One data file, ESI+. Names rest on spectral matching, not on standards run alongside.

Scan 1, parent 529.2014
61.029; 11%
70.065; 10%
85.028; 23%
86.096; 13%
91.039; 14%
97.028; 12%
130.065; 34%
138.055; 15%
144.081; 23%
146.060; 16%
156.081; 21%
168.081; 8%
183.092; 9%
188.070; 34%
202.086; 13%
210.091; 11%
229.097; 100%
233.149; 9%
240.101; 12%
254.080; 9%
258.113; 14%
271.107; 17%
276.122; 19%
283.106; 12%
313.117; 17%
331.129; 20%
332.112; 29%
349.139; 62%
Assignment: Ion C23H33N2O12+, likely [M+H]+ of C23H32N2O12; structure open. Confidence 0.97. RT 39 s.

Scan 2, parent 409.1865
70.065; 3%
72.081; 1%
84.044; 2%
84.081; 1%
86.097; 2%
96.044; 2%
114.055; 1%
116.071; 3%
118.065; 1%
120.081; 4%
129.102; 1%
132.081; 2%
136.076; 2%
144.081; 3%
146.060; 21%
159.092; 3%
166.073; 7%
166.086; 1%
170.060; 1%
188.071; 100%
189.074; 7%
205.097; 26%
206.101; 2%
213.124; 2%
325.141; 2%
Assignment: Putatively Tryptophan (C11H12N2O2, [2M+H]+): NC(Cc1c[nH]c2ccccc12)C(=O)O Regioisomers cannot be ruled out by MS2. Class: Organoheterocyclic compounds > Indoles and derivatives. RT 43 s.

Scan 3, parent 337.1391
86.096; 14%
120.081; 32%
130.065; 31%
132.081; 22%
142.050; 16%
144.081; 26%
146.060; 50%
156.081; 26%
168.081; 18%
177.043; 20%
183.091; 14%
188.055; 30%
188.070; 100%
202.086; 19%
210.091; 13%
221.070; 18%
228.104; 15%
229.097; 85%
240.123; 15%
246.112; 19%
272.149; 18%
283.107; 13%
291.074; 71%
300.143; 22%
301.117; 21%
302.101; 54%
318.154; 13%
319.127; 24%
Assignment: Ion C16H21N2O6+, likely [M+H]+ of C16H20N2O6; structure open. Confidence 0.95. RT 45 s.

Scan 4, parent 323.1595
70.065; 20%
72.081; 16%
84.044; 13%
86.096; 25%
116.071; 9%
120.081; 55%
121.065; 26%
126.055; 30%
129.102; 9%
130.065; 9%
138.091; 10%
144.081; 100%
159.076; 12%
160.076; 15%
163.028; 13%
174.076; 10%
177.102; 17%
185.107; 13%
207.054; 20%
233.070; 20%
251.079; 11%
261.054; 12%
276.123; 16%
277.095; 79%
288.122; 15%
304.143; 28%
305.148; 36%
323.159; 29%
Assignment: Ion C16H23N2O5+, likely [M+H]+ of C16H22N2O5; structure open. Confidence 0.94. RT 53 s.

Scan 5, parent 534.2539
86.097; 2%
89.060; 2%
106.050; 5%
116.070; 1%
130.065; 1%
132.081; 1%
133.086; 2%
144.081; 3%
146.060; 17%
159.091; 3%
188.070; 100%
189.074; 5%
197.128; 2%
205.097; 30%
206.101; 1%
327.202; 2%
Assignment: Fragment formulas: 205.097 C11H13N2O2+, 188.070 C11H10NO2+, 146.060 C9H8NO+, 106.050 C3H8NO3+. Composition C25H36N5O8+; not identified further. Confidence 0.90. RT 54 s.

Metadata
Source: Homo sapiens
MS platform: Q Exactive
Study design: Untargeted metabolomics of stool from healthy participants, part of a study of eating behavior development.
Clinical group: healthy
Method: C18 RP-UHPLC, Q Exactive, positive mode
Extract: ethanol-water (9:1)
Material: stool
Title: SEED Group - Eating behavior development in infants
